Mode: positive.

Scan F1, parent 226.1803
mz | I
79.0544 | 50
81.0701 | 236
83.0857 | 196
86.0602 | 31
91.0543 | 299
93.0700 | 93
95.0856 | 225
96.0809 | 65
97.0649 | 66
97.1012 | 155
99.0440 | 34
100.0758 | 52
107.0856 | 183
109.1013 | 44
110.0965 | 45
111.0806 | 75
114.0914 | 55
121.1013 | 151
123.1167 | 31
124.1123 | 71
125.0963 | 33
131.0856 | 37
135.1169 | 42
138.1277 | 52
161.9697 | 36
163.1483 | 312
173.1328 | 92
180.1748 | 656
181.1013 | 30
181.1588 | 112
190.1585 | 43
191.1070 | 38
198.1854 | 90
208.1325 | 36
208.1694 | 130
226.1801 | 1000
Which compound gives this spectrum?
Level 3: related to the [M+H-H2O]+ ion of Brassylic acid, O=C(O)CCCCCCCCCCCC(=O)O, with +HN -O (-0.9840 Da). That gives C13H24NO2+. Treat the relationship as a lead only. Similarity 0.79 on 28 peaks. Eluted at 551 s.
Peak assignments: 79.0544: C6H7+ (loss of C7H17NO2) | 81.0701: C6H9+ (loss of C7H15NO2) | 83.0857: C6H11+ (loss of C7H13NO2) | 91.0543: C7H7+ (loss of C6H17NO2) | 93.0700: C7H9+ (loss of C6H15NO2) | 95.0856: C7H11+ (loss of C6H13NO2) | 96.0809: C6H10N+ (loss of C7H14O2) | 97.0649: C6H9O+ (loss of C7H15NO) | 97.1012: C7H13+ (loss of C6H11NO2) | 100.0758: C5H10NO+ (loss of C8H14O) | 107.0856: C8H11+ (loss of C5H13NO2) | 109.1013: C8H13+ (loss of C5H11NO2) | 110.0965: C7H12N+ (loss of C6H12O2) | 111.0806: C7H11O+ (loss of C6H13NO) | 114.0914: C6H12NO+ (loss of C7H12O) | 123.1167: C9H15+ (loss of C4H9NO2) | 124.1123: C8H14N+ (loss of C5H10O2) | 125.0963: C8H13O+ (loss of C5H11NO) | 131.0856: C10H11+ (loss of C3H13NO2) | 135.1169: C10H15+ (loss of C3H9NO2) | 138.1277: C9H16N+ (loss of C4H8O2) | 163.1483: C12H19+ (loss of CH5NO2) | 173.1328: C13H17+ (loss of 2 H2O + NH3) | 180.1748: C12H22N+ (loss of CH2O2) | 181.1588: C12H21O+ (loss of CH3NO) | 190.1585: C13H20N+ (loss of 2 H2O) | 208.1694: C13H22NO+ (loss of H2O) | 226.1801: C13H24NO2+ precursor

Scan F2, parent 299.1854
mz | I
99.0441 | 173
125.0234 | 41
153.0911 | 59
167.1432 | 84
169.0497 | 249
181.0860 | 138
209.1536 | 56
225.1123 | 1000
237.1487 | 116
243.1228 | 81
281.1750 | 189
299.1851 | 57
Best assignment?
Composition C16H27O5+; not identified further. Eluted at 551 s.
Peak assignments: 99.0441: C5H7O2+ | 125.0234: C6H5O3+ (loss of C10H22O2) | 153.0911: C9H13O2+ (loss of C7H14O3) | 167.1432: C11H19O+ (loss of C5H8O4) | 169.0497: C8H9O4+ (loss of C8H18O) | 181.0860: C10H13O3+ (loss of C6H14O2) | 209.1536: C13H21O2+ (loss of C3H6O3) | 225.1123: C12H17O4+ (loss of C4H10O) | 237.1487: C14H21O3+ (loss of C2H6O2) | 243.1228: C12H19O5+ (loss of C4H8) | 281.1750: C16H25O4+ (loss of H2O) | 299.1851: C16H27O5+ precursor

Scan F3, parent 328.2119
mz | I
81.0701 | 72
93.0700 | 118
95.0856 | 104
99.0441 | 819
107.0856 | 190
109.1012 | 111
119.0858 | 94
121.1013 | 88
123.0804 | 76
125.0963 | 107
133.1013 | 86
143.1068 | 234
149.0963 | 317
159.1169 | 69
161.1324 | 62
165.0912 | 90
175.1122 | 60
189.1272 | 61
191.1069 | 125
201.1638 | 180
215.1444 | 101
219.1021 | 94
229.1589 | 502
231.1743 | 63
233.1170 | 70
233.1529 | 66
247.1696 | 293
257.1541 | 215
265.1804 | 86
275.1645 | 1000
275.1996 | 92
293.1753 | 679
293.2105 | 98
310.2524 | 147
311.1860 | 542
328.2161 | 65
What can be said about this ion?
C17H30NO5+; most likely C17H26O5 as [M+NH4]+. No structure assigned. Eluted at 552 s.
Peak assignments: 81.0701: C6H9+ | 93.0700: C7H9+ | 95.0856: C7H11+ | 99.0441: C5H7O2+ | 107.0856: C8H11+ | 109.1012: C8H13+ | 119.0858: C9H11+ | 125.0963: C8H13O+ | 143.1068: C8H15O2+ (loss of C9H15NO3) | 149.0963: C10H13O+ (loss of C7H17NO4) | 159.1169: C12H15+ (loss of C5H15NO5) | 161.1324: C12H17+ (loss of C5H13NO5) | 165.0912: C10H13O2+ (loss of C7H17NO3) | 175.1122: C12H15O+ (loss of C5H15NO4) | 201.1638: C15H21+ (loss of C2H9NO5) | 229.1589: C16H21O+ (loss of CH9NO4) | 231.1743: C16H23O+ (loss of CH7NO4) | 233.1170: C14H17O3+ (loss of C3H13NO2) | 233.1529: C15H21O2+ (loss of C2H9NO3) | 247.1696: C16H23O2+ (loss of CH7NO3) | 257.1541: C17H21O2+ (loss of H9NO3) | 265.1804: C16H25O3+ (loss of CH5NO2) | 275.1645: C17H23O3+ (loss of 2 H2O + NH3) | 293.1753: C17H25O4+ (loss of H2O + NH3) | 311.1860: C17H27O5+ (loss of NH3)

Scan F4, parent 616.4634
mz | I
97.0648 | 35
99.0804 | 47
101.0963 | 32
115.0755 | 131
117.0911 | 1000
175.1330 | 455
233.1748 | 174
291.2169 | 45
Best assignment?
[M+NH4]+ of C30H62O11: PPG (10), CC(O)COC(C)COC(C)COC(C)COC(C)COC(C)COC(C)COC(C)COC(C)COC(C)CO, or an isomer much like it. Likely class: Organooxygen compounds. Eluted at 552 s.
Peak assignments: 99.0804: C6H11O+ | 115.0755: C6H11O2+ | 117.0911: C6H13O2+ | 175.1330: C9H19O3+ | 233.1748: C12H25O4+ | 291.2169: C15H31O5+
Candidates for C30H62O11 [M+NH4]+, with the chance of each: PPG (10), CC(O)COC(C)COC(C)COC(C)COC(C)COC(C)COC(C)COC(C)COC(C)COC(C)CO, p=0.48 | CC(O)COC(C)COC(C)COC(C)COC(C)COCC(C)OCC(C)OCC(C)OCC(C)OCC(C)O, p=0.10 | something else, p=0.42

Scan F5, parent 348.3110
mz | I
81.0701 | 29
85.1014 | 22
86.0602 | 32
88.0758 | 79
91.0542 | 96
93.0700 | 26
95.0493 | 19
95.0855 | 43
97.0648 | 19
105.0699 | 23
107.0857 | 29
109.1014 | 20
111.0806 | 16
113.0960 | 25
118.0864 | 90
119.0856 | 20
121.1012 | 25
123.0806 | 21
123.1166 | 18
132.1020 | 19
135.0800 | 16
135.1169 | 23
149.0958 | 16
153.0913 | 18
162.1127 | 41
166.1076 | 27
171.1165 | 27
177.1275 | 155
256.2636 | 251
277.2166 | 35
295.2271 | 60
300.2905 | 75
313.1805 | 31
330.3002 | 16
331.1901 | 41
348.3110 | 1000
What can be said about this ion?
Best ion formula, uncertain: C19H42NO4+. Eluted at 553 s.
Peak assignments: 81.0701: C6H9+ | 85.1014: C6H13+ | 86.0602: C4H8NO+ | 88.0758: C4H10NO+ | 91.0542: C7H7+ | 93.0700: C7H9+ | 95.0493: C6H7O+ | 95.0855: C7H11+ | 97.0648: C6H9O+ | 105.0699: C8H9+ | 107.0857: C8H11+ | 109.1014: C8H13+ | 111.0806: C7H11O+ | 113.0960: C7H13O+ | 118.0864: C5H12NO2+ | 119.0856: C9H11+ | 123.1166: C9H15+ | 132.1020: C6H14NO2+ | 135.0800: C9H11O+ | 135.1169: C10H15+ | 149.0958: C10H13O+ (loss of C9H29NO3) | 153.0913: C9H13O2+ (loss of C10H29NO2) | 162.1127: C7H16NO3+ (loss of C12H26O) | 166.1076: C6H16NO4+ (loss of C13H26) | 177.1275: C12H17O+ (loss of C7H25NO3) | 256.2636: C16H34NO+ (loss of C3H8O3) | 300.2905: C18H38NO2+ (loss of CH4O2) | 330.3002: C19H40NO3+ (loss of H2O) | 348.3110: C19H42NO4+ precursor

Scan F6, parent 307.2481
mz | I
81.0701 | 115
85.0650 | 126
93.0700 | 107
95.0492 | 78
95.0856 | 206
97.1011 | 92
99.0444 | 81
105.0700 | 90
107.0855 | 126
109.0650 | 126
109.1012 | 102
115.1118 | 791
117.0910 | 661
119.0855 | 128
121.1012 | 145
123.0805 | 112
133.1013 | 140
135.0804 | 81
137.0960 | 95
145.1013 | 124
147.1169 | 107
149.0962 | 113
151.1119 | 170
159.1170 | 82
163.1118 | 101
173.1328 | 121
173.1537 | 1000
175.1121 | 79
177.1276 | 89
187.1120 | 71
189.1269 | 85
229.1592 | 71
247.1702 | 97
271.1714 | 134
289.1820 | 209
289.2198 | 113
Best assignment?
C16H35O5+; most likely C16H34O5 as [M+H]+. No structure assigned. Likely class: Organooxygen compounds. Eluted at 555 s.
Peak assignments: 81.0701: C6H9+ | 85.0650: C5H9O+ | 93.0700: C7H9+ | 95.0492: C6H7O+ | 95.0856: C7H11+ | 97.1011: C7H13+ | 99.0444: C5H7O2+ | 105.0700: C8H9+ | 107.0855: C8H11+ | 109.0650: C7H9O+ (loss of C9H26O4) | 109.1012: C8H13+ (loss of C8H22O5) | 115.1118: C7H15O+ (loss of C9H20O4) | 117.0910: C6H13O2+ (loss of C10H22O3) | 119.0855: C9H11+ (loss of C7H24O5) | 135.0804: C9H11O+ (loss of C7H24O4) | 137.0960: C9H13O+ (loss of C7H22O4) | 145.1013: C11H13+ (loss of C5H22O5) | 147.1169: C11H15+ (loss of C5H20O5) | 149.0962: C10H13O+ (loss of C6H22O4) | 151.1119: C10H15O+ (loss of C6H20O4) | 159.1170: C12H15+ (loss of C4H20O5) | 163.1118: C11H15O+ (loss of C5H20O4) | 173.1537: C10H21O2+ (loss of C6H14O3)
Candidates for C16H34O5 [M+H]+, with the chance of each: CCCCOCC(C)OCC(C)OCC(C)OCC(C)O, p=0.09 | 2-[2-[2-(2-butoxypropoxy)propoxy]propoxy]propan-1-ol, CCCCOC(C)COC(C)COC(C)COC(C)CO, p=0.03 | something else, p=0.88

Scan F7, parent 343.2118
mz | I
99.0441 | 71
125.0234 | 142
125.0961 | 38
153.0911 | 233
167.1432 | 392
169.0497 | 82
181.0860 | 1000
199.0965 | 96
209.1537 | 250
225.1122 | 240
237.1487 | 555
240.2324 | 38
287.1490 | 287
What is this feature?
C18H31O6+; most likely C18H30O6 as [M+H]+. No structure assigned. Eluted at 556 s.
Peak assignments: 99.0441: C5H7O2+ | 125.0234: C6H5O3+ | 153.0911: C9H13O2+ (loss of C9H18O4) | 167.1432: C11H19O+ (loss of C7H12O5) | 169.0497: C8H9O4+ (loss of C10H22O2) | 181.0860: C10H13O3+ (loss of C8H18O3) | 199.0965: C10H15O4+ (loss of C8H16O2) | 209.1537: C13H21O2+ (loss of C5H10O4) | 225.1122: C12H17O4+ (loss of C6H14O2) | 237.1487: C14H21O3+ (loss of C4H10O3) | 287.1490: C14H23O6+ (loss of C4H8)

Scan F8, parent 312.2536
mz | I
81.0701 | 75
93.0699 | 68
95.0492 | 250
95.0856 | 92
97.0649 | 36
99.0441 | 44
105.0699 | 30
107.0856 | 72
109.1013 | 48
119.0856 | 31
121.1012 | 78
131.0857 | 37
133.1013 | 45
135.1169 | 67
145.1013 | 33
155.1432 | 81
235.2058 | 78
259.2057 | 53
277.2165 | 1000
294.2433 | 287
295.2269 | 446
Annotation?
Composition C18H34NO3+; not identified further. Eluted at 557 s.
Peak assignments: 81.0701: C6H9+ | 93.0699: C7H9+ | 95.0492: C6H7O+ | 95.0856: C7H11+ | 99.0441: C5H7O2+ | 107.0856: C8H11+ | 109.1013: C8H13+ | 135.1169: C10H15+ (loss of C8H19NO3) | 155.1432: C10H19O+ (loss of C8H15NO2) | 235.2058: C16H27O+ (loss of C2H7NO2) | 259.2057: C18H27O+ (loss of 2 H2O + NH3) | 277.2165: C18H29O2+ (loss of H2O + NH3) | 294.2433: C18H32NO2+ (loss of H2O) | 295.2269: C18H31O3+ (loss of NH3)

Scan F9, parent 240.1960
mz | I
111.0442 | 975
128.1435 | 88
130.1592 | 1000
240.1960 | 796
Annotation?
C14H26NO2+; most likely C14H25NO2 as [M+H]+. No structure assigned. Eluted at 558 s.
Peak assignments: 111.0442: C6H7O2+ (loss of C8H19N) | 128.1435: C8H18N+ (loss of C6H8O2) | 130.1592: C8H20N+ (loss of C6H6O2) | 240.1960: C14H26NO2+ precursor
Candidates for C14H25NO2 [M+H]+, with the chance of each: [5-[(octylamino)methyl]furan-2-yl]methanol, CCCCCCCCNCc1ccc(CO)o1, p=0.45 | [5-[(dibutylamino)methyl]furan-2-yl]methanol, CCCCN(CCCC)Cc1ccc(CO)o1, p=0.24 | [5-[[bis(2-methylpropyl)amino]methyl]furan-2-yl]methanol, CC(C)CN(Cc1ccc(CO)o1)CC(C)C, p=0.04 | something else, p=0.27

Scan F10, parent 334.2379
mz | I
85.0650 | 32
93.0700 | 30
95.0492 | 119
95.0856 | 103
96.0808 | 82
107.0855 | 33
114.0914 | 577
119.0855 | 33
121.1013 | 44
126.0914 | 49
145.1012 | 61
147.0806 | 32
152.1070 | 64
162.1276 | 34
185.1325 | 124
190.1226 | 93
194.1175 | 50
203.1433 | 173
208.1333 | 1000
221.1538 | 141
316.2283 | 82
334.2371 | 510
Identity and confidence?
Composition C20H32NO3+; not identified further. Eluted at 558 s.
Peak assignments: 95.0492: C6H7O+ | 95.0856: C7H11+ | 96.0808: C6H10N+ | 114.0914: C6H12NO+ | 126.0914: C7H12NO+ | 145.1012: C11H13+ (loss of C9H19NO3) | 152.1070: C9H14NO+ (loss of C11H18O2) | 185.1325: C14H17+ (loss of C6H15NO3) | 190.1226: C12H16NO+ (loss of C8H16O2) | 194.1175: C11H16NO2+ (loss of C9H16O) | 203.1433: C14H19O+ (loss of C6H13NO2) | 208.1333: C12H18NO2+ (loss of C8H14O) | 221.1538: C14H21O2+ (loss of C6H11NO) | 316.2283: C20H30NO2+ (loss of H2O) | 334.2371: C20H32NO3+ precursor

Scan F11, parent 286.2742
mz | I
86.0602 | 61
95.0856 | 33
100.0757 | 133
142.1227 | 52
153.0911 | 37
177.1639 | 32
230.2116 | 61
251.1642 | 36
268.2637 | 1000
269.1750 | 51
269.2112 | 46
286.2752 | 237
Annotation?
C17H36NO2+; most likely C17H35NO2 as [M+H]+. No structure assigned. Eluted at 559 s.
Peak assignments: 86.0602: C4H8NO+ | 100.0757: C5H10NO+ (loss of C12H26O) | 142.1227: C8H16NO+ (loss of C9H20O) | 230.2116: C13H28NO2+ (loss of C4H8) | 268.2637: C17H34NO+ (loss of H2O) | 286.2752: C17H36NO2+ precursor

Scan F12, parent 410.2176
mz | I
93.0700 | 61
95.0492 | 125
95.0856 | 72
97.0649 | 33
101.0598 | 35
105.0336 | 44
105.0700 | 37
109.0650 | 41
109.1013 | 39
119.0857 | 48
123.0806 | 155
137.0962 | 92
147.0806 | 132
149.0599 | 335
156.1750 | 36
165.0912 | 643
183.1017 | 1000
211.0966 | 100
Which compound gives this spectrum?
C21H32NO7+; most likely C21H28O7 as [M+NH4]+. No structure assigned. Eluted at 560 s.
Peak assignments: 93.0700: C7H9+ | 95.0492: C6H7O+ | 95.0856: C7H11+ | 105.0336: C7H5O+ | 109.0650: C7H9O+ | 119.0857: C9H11+ | 137.0962: C9H13O+ | 147.0806: C10H11O+ | 149.0599: C9H9O2+ | 165.0912: C10H13O2+ | 183.1017: C10H15O3+ | 211.0966: C11H15O4+ (loss of C10H17NO3)

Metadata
Source given for the study: environmental samples
MS platform: Q Exactive
Study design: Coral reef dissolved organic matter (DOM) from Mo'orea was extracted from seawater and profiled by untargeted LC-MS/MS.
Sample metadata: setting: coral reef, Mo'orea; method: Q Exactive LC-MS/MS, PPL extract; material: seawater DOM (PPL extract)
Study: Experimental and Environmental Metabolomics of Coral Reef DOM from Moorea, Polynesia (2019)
